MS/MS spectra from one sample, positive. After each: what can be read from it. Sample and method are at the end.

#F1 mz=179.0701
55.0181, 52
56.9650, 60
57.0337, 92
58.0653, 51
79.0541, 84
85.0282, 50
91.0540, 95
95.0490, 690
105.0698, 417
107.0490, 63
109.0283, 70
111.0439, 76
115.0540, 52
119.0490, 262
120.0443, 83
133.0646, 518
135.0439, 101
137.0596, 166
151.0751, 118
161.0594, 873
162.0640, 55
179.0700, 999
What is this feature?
Likely formula C10H10O3 ([M+H]+, ion C10H11O3+). It comes off at 142 s.
Annotated peaks: m/z 55.0181 C3H3O+ | m/z 57.0337 C3H5O+ | m/z 79.0541 C6H7+ | m/z 85.0282 C4H5O2+ (loss of C6H6O) | m/z 91.0540 C7H7+ (loss of C3H4O3) | m/z 95.0490 C6H7O+ (loss of C4H4O2) | m/z 105.0698 C8H9+ (loss of C2H2O3) | m/z 107.0490 C7H7O+ (loss of C3H4O2) | m/z 109.0283 C6H5O2+ (loss of C4H6O) | m/z 111.0439 C6H7O2+ (loss of C4H4O) | m/z 115.0540 C9H7+ (loss of CH2O2 + H2O) | m/z 119.0490 C8H7O+ (loss of C2H4O2) | m/z 133.0646 C9H9O+ (loss of CH2O2) | m/z 135.0439 C8H7O2+ (loss of C2H4O) | m/z 137.0596 C8H9O2+ (loss of C2H2O) | m/z 151.0751 C9H11O2+ (loss of CO) | m/z 161.0594 C10H9O2+ (loss of H2O) | m/z 179.0700 C10H11O3+ precursor

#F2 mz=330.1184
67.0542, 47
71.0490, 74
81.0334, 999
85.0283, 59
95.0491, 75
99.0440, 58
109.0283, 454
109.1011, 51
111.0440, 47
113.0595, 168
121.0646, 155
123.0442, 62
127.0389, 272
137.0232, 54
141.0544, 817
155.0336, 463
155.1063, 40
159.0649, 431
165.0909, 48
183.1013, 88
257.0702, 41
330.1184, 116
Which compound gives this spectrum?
Likely formula C14H16O8 ([M+NH4]+, ion C14H20NO8+). It comes off at 144 s.
Annotated peaks: m/z 67.0542 C5H7+ | m/z 71.0490 C4H7O+ | m/z 81.0334 C5H5O+ | m/z 85.0283 C4H5O2+ | m/z 95.0491 C6H7O+ | m/z 99.0440 C5H7O2+ | m/z 109.0283 C6H5O2+ | m/z 109.1011 C8H13+ | m/z 111.0440 C6H7O2+ | m/z 113.0595 C6H9O2+ | m/z 121.0646 C8H9O+ | m/z 123.0442 C7H7O2+ | m/z 127.0389 C6H7O3+ | m/z 137.0232 C7H5O3+ | m/z 141.0544 C7H9O3+ | m/z 155.0336 C7H7O4+ | m/z 155.1063 C9H15O2+ | m/z 159.0649 C7H11O4+ | m/z 165.0909 C10H13O2+ | m/z 183.1013 C10H15O3+ | m/z 330.1184 C14H20NO8+ precursor

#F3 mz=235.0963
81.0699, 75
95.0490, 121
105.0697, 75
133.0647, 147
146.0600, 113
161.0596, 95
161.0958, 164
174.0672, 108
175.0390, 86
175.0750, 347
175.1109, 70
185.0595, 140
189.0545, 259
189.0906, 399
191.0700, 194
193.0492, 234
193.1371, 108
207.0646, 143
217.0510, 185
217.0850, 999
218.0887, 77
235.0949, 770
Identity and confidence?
Likely formula C13H14O4 ([M+H]+, ion C13H15O4+). It comes off at 146 s.
Annotated peaks: m/z 81.0699 C6H9+ | m/z 95.0490 C6H7O+ | m/z 105.0697 C8H9+ | m/z 133.0647 C9H9O+ | m/z 161.0596 C10H9O2+ (loss of C3H6O2) | m/z 161.0958 C11H13O+ (loss of C2H2O3) | m/z 174.0672 C11H10O2+• | m/z 175.0390 C10H7O3+ (loss of C3H8O) | m/z 175.0750 C11H11O2+ (loss of C2H4O2) | m/z 185.0595 C12H9O2+ (loss of CH6O2) | m/z 189.0545 C11H9O3+ (loss of C2H6O) | m/z 189.0906 C12H13O2+ (loss of CH2O2) | m/z 191.0700 C11H11O3+ (loss of C2H4O) | m/z 193.0492 C10H9O4+ (loss of C3H6) | m/z 207.0646 C11H11O4+ (loss of C2H4) | m/z 217.0850 C13H13O3+ (loss of H2O) | m/z 235.0949 C13H15O4+ precursor

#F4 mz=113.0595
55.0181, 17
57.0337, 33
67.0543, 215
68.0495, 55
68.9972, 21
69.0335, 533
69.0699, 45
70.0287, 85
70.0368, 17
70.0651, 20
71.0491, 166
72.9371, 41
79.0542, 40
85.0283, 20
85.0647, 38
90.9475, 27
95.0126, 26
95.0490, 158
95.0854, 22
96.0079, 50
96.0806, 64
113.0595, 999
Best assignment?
The ion is C6H9O2+. It comes off at 145 s.
Annotated peaks: m/z 57.0337 C3H5O+ (loss of C3H4O) | m/z 67.0543 C5H7+ (loss of CH2O2) | m/z 69.0335 C4H5O+ (loss of C2H4O) | m/z 69.0699 C5H9+ (loss of CO2) | m/z 71.0491 C4H7O+ (loss of C2H2O) | m/z 85.0647 C5H9O+ (loss of CO) | m/z 95.0490 C6H7O+ (loss of H2O) | m/z 113.0595 C6H9O2+ precursor
Structure candidates for C6H10O3 [M+H-H2O]+, most likely first: (Hydroxyethyl)methacrylate, C=C(C)C(=O)OCCO (14%) | none of these (86%)

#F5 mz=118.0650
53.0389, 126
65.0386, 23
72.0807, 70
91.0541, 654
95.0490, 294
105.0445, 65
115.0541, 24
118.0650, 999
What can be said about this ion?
The ion is C8H8N+. It comes off at 140 s.
Annotated peaks: m/z 53.0389 C4H5+ (loss of C4H3N) | m/z 91.0541 C7H7+ (loss of HCN) | m/z 118.0650 C8H8N+ precursor

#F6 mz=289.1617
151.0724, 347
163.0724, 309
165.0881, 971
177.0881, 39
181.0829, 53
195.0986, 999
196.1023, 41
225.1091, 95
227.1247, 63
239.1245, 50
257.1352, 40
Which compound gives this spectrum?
Likely formula C10H20N6O4 ([M+H]+, ion C10H21N6O4+). Likely class: Organooxygen compounds. It comes off at 143 s.
Annotated peaks: m/z 195.0986 C7H11N6O+ (loss of C3H10O3) | m/z 225.1091 C8H13N6O2+ (loss of C2H8O2) | m/z 227.1247 C8H15N6O2+ (loss of C2H6O2) | m/z 239.1245 C9H15N6O2+ (loss of CH6O2)
Structure candidates for C10H20N6O4 [M+H]+, most likely first: COCN(CO)c1nc(N)nc(N(COC)COC)n1 (50%) | COCNc1nc(NCOC)nc(N(CO)COC)n1 (13%) | none of these (37%)

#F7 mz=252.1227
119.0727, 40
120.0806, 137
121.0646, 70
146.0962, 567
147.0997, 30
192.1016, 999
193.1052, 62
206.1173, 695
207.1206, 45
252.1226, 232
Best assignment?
Likely formula C13H17NO4 ([M+H]+, ion C13H18NO4+). Likely class: Carboxylic acids and derivatives. It comes off at 147 s.
Annotated peaks: m/z 120.0806 C8H10N+ | m/z 121.0646 C8H9O+ | m/z 146.0962 C10H12N+ | m/z 192.1016 C11H14NO2+ (loss of C2H4O2) | m/z 206.1173 C12H16NO2+ (loss of CH2O2) | m/z 252.1226 C13H18NO4+ precursor
Structure candidates for C13H17NO4 [M+H]+, most likely first: COC(=O)C(C)NC(Cc1ccccc1)C(=O)O (in silico) (10%) | 1-methyl hydrogen 3-phenyl-2(s),2'(s)-iminodipropionate, COC(=O)C(Cc1ccccc1)NC(C)C(=O)O (8%) | CC(CC(=O)O)NC(Cc1ccccc1)C(=O)O (in silico) (4%) | none of these (78%)

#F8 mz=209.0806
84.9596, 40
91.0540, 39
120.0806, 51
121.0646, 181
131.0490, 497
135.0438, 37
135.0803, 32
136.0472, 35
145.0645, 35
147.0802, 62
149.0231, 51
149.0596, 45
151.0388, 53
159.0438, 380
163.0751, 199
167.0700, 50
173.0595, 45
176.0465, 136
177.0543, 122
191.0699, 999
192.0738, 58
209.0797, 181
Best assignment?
The ion is C11H13O4+. Possibly formed in the source. It comes off at 141 s.
Annotated peaks: m/z 121.0646 C8H9O+ (loss of C3H4O3) | m/z 131.0490 C9H7O+ (loss of C2H6O3) | m/z 147.0802 C10H11O+ (loss of CH2O3) | m/z 149.0231 C8H5O3+ (loss of C3H8O) | m/z 149.0596 C9H9O2+ (loss of C2H4O2) | m/z 151.0388 C8H7O3+ (loss of C3H6O) | m/z 159.0438 C10H7O2+ (loss of CH6O2) | m/z 163.0751 C10H11O2+ (loss of CH2O2) | m/z 167.0700 C9H11O3+ (loss of C2H2O) | m/z 173.0595 C11H9O2+ (loss of 2 H2O) | m/z 176.0465 C10H8O3+• | m/z 177.0543 C10H9O3+ (loss of CH4O) | m/z 191.0699 C11H11O3+ (loss of H2O) | m/z 209.0797 C11H13O4+ precursor

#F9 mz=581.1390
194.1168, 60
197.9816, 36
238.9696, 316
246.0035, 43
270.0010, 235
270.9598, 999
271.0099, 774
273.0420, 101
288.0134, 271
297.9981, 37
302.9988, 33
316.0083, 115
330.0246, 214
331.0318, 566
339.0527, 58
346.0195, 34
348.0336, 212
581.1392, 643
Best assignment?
Not annotated. It comes off at 145 s.

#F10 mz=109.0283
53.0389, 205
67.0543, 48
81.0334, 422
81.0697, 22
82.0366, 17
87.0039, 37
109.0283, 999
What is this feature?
The ion is C6H5O2+. It comes off at 142 s.
Annotated peaks: m/z 53.0389 C4H5+ (loss of C2O2) | m/z 81.0334 C5H5O+ (loss of CO) | m/z 109.0283 C6H5O2+ precursor
Structure candidates, most likely first: 1,4-benzoquinone, O=C1C=CC(=O)C=C1 as [M+H]+ (27%) | 5-Hydroxymethyl-2-furancarboxaldehyde, O=Cc1ccc(CO)o1 as [M+H-H2O]+ (10%) | 1,2-Benzoquinone, O=C1C=CC=CC1=O as [M+H]+ (6%) | none of these (57%)

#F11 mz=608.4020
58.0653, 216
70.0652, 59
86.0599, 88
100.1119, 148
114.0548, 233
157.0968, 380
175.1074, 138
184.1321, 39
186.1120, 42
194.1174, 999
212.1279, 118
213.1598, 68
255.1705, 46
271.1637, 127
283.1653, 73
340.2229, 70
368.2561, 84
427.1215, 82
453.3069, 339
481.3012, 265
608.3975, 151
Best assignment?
Likely formula C31H53N5O7 ([M+H]+, ion C31H54N5O7+). Likely class: Peptidomimetics. It comes off at 144 s.
Annotated peaks: m/z 58.0653 C3H8N+ | m/z 70.0652 C4H8N+ | m/z 86.0599 C4H8NO+ | m/z 100.1119 C6H14N+ | m/z 114.0548 C5H8NO2+ | m/z 157.0968 C7H13N2O2+ | m/z 175.1074 C7H15N2O3+ | m/z 186.1120 C9H16NO3+ | m/z 194.1174 C11H16NO2+ | m/z 212.1279 C11H18NO3+ | m/z 213.1598 C11H21N2O2+ | m/z 255.1705 C13H23N2O3+ | m/z 271.1637 C11H21N5O3+• | m/z 283.1653 C14H23N2O4+ | m/z 340.2229 C17H30N3O4+ | m/z 453.3069 C23H41N4O5+ | m/z 481.3012 C24H41N4O6+ | m/z 608.3975 C31H54N5O7+ precursor
Structure candidates for C31H53N5O7 [M+H]+, most likely first: CCC(C)C1NC(=O)C2CCCN2C(=O)C(C(C)CC)OC(=O)CCNC(=O)C(C)N(C)C(=O)C(C(C)CC)N(C)C1=O (7%) | CCC(C)C1N=C(O)C2CCCN2C(=O)C(CC(C)C)OC(=O)CCN=C(O)C(C)N(C)C(=O)C(C(C)CC)N(C)C1=O (6%) | none of these (87%)

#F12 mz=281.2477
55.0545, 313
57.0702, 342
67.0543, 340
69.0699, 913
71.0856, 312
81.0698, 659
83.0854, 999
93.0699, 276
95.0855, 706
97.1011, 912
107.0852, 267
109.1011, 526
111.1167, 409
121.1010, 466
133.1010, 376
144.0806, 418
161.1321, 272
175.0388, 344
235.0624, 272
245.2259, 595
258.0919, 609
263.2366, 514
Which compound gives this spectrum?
The ion is C18H33O2+. Likely class: Fatty Acyls. It comes off at 145 s.
Annotated peaks: m/z 55.0545 C4H7+ | m/z 57.0702 C4H9+ | m/z 67.0543 C5H7+ | m/z 69.0699 C5H9+ | m/z 71.0856 C5H11+ | m/z 81.0698 C6H9+ | m/z 83.0854 C6H11+ | m/z 93.0699 C7H9+ | m/z 95.0855 C7H11+ | m/z 97.1011 C7H13+ | m/z 107.0852 C8H11+ | m/z 109.1011 C8H13+ | m/z 111.1167 C8H15+ | m/z 121.1010 C9H13+ | m/z 133.1010 C10H13+ | m/z 245.2259 C18H29+ (loss of 2 H2O) | m/z 263.2366 C18H31O+ (loss of H2O)

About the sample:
Species: Alternaria
Acquired on: Q Exactive
Sample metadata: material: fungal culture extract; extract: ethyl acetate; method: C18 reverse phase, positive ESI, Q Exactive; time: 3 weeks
Title: Chemical and Genetic Fungal Diversity
Keywords: LCMS, ALTERNARIA
